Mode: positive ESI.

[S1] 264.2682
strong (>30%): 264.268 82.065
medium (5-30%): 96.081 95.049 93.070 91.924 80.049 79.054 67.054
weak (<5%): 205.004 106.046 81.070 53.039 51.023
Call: Ion formula C18H34N+; adduct and structure open. Observed at 11.4 min.
Peak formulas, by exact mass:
51.023 C4H3+
53.039 C4H5+
67.054 C5H7+ (C13H27N lost)
79.054 C6H7+ (C12H27N lost)
80.049 C5H6N+ (C13H28 lost)
81.070 C6H9+ (C12H25N lost)
82.065 C5H8N+ (C13H26 lost)
93.070 C7H9+ (C11H25N lost)
96.081 C6H10N+ (C12H24 lost)
264.268 precursor

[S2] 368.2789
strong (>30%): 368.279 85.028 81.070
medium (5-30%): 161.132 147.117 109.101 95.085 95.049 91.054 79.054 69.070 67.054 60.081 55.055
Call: Ion formula C21H38NO4+; adduct and structure open. Observed at 11.4 min.
Peak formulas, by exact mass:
55.055 C4H7+
60.081 C3H10N+
67.054 C5H7+
69.070 C5H9+
79.054 C6H7+
81.070 C6H9+
85.028 C4H5O2+
91.054 C7H7+
95.049 C6H7O+
95.085 C7H11+
109.101 C8H13+
147.117 C11H15+
161.132 C12H17+
368.279 precursor

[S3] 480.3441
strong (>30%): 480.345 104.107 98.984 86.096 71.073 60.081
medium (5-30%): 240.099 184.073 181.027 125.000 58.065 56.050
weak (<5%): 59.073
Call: Ion formula C24H51NO6P+; adduct and structure open. Likely class: Glycerophospholipids. Observed at 11.4 min.
Peak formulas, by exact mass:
56.050 C3H6N+
58.065 C3H8N+
60.081 C3H10N+
86.096 C5H12N+
98.984 H4O4P+
104.107 C5H14NO+
125.000 C2H6O4P+
181.027 C5H10O5P+
184.073 C5H15NO4P+
240.099 C8H19NO5P+
480.345 precursor

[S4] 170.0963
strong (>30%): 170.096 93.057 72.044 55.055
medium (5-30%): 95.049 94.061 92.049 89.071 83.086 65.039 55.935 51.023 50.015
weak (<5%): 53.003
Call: Ion formula C12H12N+; adduct and structure open. Likely class: Benzene and substituted derivatives. Observed at 11.6 min.
Peak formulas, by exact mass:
50.015 C4H2+•
51.023 C4H3+ (C8H9N lost)
55.055 C4H7+ (C8H5N lost)
65.039 C5H5+ (C7H7N lost)
92.049 C6H6N+ (C6H6 lost)
93.057 C6H7N+•
170.096 precursor

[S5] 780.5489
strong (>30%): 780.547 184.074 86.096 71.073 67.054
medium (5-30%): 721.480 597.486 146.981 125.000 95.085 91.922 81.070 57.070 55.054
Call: [M+Na]+ of PC 34:2, C42H80NO8P. Another ion of the same compound would help confirm this. Observed at 11.6 min.
Peak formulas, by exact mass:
55.054 C4H7+
57.070 C4H9+
67.054 C5H7+
81.070 C6H9+
86.096 C5H12N+
95.085 C7H11+
146.981 C2H5NaO4P+
721.480 C39H71NaO8P+ (C3H9N lost)
780.547 precursor

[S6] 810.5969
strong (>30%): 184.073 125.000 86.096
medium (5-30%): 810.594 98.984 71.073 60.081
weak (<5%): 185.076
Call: Fragments are those of a phosphatidylcholine. Mass fits PC 38:4, C46H84NO8P, as [M+H]+. Observed at 11.6 min.
Peak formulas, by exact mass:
60.081 C3H10N+
86.096 C5H12N+
98.984 H4O4P+
125.000 C2H6O4P+
184.073 C5H15NO4P+
810.594 precursor

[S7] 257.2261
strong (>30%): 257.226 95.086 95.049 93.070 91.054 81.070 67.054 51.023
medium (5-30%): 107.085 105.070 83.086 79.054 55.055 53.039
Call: Ion formula C19H29+; adduct and structure open. Likely class: Steroids and steroid derivatives. Observed at 11.6 min.
Candidates, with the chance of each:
20% Androstane-3,17-diol, CC12CCC3C(CCC4CC(O)CCC43C)C1CCC2O as [M+H-2H2O]+
12% CC12C=CCC1C1CC=C3CCCCC3(C)C1CC2 as [M+H]+
9% Androstenol, CC12C=CCC1C1CCC3CC(O)CCC3(C)C1CC2 as [M+H-H2O]+
6% CC12CCCC=C1CCC1C2CCC2(C)C(O)CCC12 as [M+H-H2O]+
5% CC12CCCC1C1C(O)C=C3CCCCC3(C)C1CC2 as [M+H-H2O]+
48% something else
Peak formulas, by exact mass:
51.023 C4H3+
53.039 C4H5+
55.055 C4H7+
67.054 C5H7+ (C14H22 lost)
79.054 C6H7+ (C13H22 lost)
81.070 C6H9+ (C13H20 lost)
83.086 C6H11+ (C13H18 lost)
91.054 C7H7+ (C12H22 lost)
93.070 C7H9+ (C12H20 lost)
95.086 C7H11+ (C12H18 lost)
105.070 C8H9+ (C11H20 lost)
107.085 C8H11+ (C11H18 lost)
257.226 precursor

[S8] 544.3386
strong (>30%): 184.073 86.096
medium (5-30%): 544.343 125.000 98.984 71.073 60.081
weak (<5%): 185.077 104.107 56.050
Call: [M+H]+ of LPC 20:4, C28H50NO7P (rule-based lipid annotation). Observed at 11.7 min.
Peak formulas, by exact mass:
60.081 C3H10N+
86.096 C5H12N+
98.984 H4O4P+
125.000 C2H6O4P+
184.073 C5H15NO4P+
544.343 precursor

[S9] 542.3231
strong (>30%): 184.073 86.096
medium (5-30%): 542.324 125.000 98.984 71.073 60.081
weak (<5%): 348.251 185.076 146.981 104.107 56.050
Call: Ion formula C28H49NO7P+; adduct and structure open. Likely class: Glycerophospholipids. Observed at 11.7 min.
Peak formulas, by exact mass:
60.081 C3H10N+
86.096 C5H12N+
98.984 H4O4P+
125.000 C2H6O4P+
184.073 C5H15NO4P+
542.324 precursor

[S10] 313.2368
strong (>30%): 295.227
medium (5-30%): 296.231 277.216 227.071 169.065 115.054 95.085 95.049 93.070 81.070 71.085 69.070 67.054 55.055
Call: Ion C18H33O4+, likely [M+H]+ of C18H32O4; structure open. Observed at 11.8 min.
Peak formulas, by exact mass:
55.055 C4H7+
67.054 C5H7+
69.070 C5H9+
71.085 C5H11+
81.070 C6H9+
93.070 C7H9+
95.049 C6H7O+
95.085 C7H11+
115.054 C9H7+ (C9H26O4 lost)
277.216 C18H29O2+ (2 H2O lost)
295.227 C18H31O3+ (H2O lost)

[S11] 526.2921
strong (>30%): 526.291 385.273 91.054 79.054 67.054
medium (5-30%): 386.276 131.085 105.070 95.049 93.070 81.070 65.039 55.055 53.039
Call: Ion formula C27H45NO7P+; adduct and structure open. Observed at 11.8 min.
Peak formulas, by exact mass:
53.039 C4H5+
55.055 C4H7+
65.039 C5H5+
67.054 C5H7+
79.054 C6H7+
81.070 C6H9+
91.054 C7H7+
93.070 C7H9+
95.049 C6H7O+
105.070 C8H9+
131.085 C10H11+
385.273 C25H37O3+ (C2H8NO4P lost)
526.291 precursor

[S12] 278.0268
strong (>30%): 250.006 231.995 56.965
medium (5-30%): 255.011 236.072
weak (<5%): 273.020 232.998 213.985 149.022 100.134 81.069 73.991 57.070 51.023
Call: Not annotated. Observed at 11.9 min.

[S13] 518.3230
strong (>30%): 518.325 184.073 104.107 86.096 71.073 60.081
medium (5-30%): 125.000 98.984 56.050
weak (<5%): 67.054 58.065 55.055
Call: [M+H]+ of LPC 18:3, C26H48NO7P (rule-based lipid annotation). Observed at 12.0 min.
Peak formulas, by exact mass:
56.050 C3H6N+
60.081 C3H10N+
86.096 C5H12N+
98.984 H4O4P+
104.107 C5H14NO+
125.000 C2H6O4P+
184.073 C5H15NO4P+
518.325 precursor

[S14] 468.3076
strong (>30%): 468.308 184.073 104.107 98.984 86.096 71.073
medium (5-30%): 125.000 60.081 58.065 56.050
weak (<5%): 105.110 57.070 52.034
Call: lysophosphatidylcholine; LPC 14:0; C22H46NO7P; [M+H]+. Branching and the place of the chain on the backbone are not determined. Observed at 12.0 min.
Peak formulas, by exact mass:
56.050 C3H6N+
57.070 C4H9+
58.065 C3H8N+
60.081 C3H10N+
86.096 C5H12N+
98.984 H4O4P+
104.107 C5H14NO+
125.000 C2H6O4P+
184.073 C5H15NO4P+
468.308 precursor

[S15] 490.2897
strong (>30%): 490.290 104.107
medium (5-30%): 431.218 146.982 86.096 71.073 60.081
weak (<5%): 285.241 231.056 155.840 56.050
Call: [M+Na]+ of LPC 14:0, C22H46NO7P; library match, given at the level the spectrum supports. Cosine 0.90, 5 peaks. Observed at 12.0 min.
Peak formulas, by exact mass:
86.096 C5H12N+
104.107 C5H14NO+
146.982 C2H5NaO4P+
431.218 C19H37NaO7P+ (C3H9N lost)
490.290 precursor

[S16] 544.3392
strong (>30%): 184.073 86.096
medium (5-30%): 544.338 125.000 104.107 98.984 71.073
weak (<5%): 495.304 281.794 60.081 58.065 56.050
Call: Lipid: LPC 20:4 (C28H50NO7P, [M+H]+). Observed at 12.1 min.
Peak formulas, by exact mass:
60.081 C3H10N+
86.096 C5H12N+
98.984 H4O4P+
104.107 C5H14NO+
125.000 C2H6O4P+
184.073 C5H15NO4P+
544.338 precursor

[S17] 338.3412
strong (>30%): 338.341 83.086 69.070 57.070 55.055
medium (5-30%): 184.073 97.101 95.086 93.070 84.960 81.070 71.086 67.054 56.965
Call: Ion C22H44NO+, likely [M+H]+ of C22H43NO; structure open. Likely class: Fatty Acyls. Observed at 12.1 min.
Peak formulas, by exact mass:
55.055 C4H7+
57.070 C4H9+
67.054 C5H7+
69.070 C5H9+
71.086 C5H11+
81.070 C6H9+
83.086 C6H11+
93.070 C7H9+
95.086 C7H11+
97.101 C7H13+
338.341 precursor

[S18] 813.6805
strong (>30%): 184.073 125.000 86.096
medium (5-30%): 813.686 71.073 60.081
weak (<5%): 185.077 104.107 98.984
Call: sphingomyelin; SM 42:2;O2; C47H93N2O6P; [M+H]+. Only the total of carbons and double bonds is known. Observed at 12.1 min.
Peak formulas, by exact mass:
60.081 C3H10N+
86.096 C5H12N+
104.107 C5H14NO+
125.000 C2H6O4P+
184.073 C5H15NO4P+
813.686 precursor

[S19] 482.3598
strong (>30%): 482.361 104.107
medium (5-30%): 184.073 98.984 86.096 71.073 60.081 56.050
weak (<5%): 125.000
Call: LPC O-16:0, C24H52NO6P, [M+H]+ (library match). (ether lysophosphatidylcholine). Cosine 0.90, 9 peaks. Observed at 12.2 min.
Peak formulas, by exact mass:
56.050 C3H6N+
60.081 C3H10N+
86.096 C5H12N+
98.984 H4O4P+
104.107 C5H14NO+
125.000 C2H6O4P+
184.073 C5H15NO4P+
482.361 precursor

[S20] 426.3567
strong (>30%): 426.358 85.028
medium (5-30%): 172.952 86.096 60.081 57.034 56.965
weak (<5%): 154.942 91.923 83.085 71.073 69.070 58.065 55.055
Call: Tentative: CAR 18:1 (C25H47NO4, [M+H]+). Compound class: acylcarnitine. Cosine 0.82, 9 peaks. Observed at 12.2 min.
Peak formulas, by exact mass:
55.055 C4H7+
57.034 C3H5O+
60.081 C3H10N+
69.070 C5H9+
83.085 C6H11+
85.028 C4H5O2+
426.358 precursor

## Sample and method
Source: Homo sapiens
Acquired on: Q Exactive
Study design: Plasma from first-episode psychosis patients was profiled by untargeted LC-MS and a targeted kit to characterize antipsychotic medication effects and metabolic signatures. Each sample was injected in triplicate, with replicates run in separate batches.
Clinical group: first episode psychosis
Material: plasma
Project: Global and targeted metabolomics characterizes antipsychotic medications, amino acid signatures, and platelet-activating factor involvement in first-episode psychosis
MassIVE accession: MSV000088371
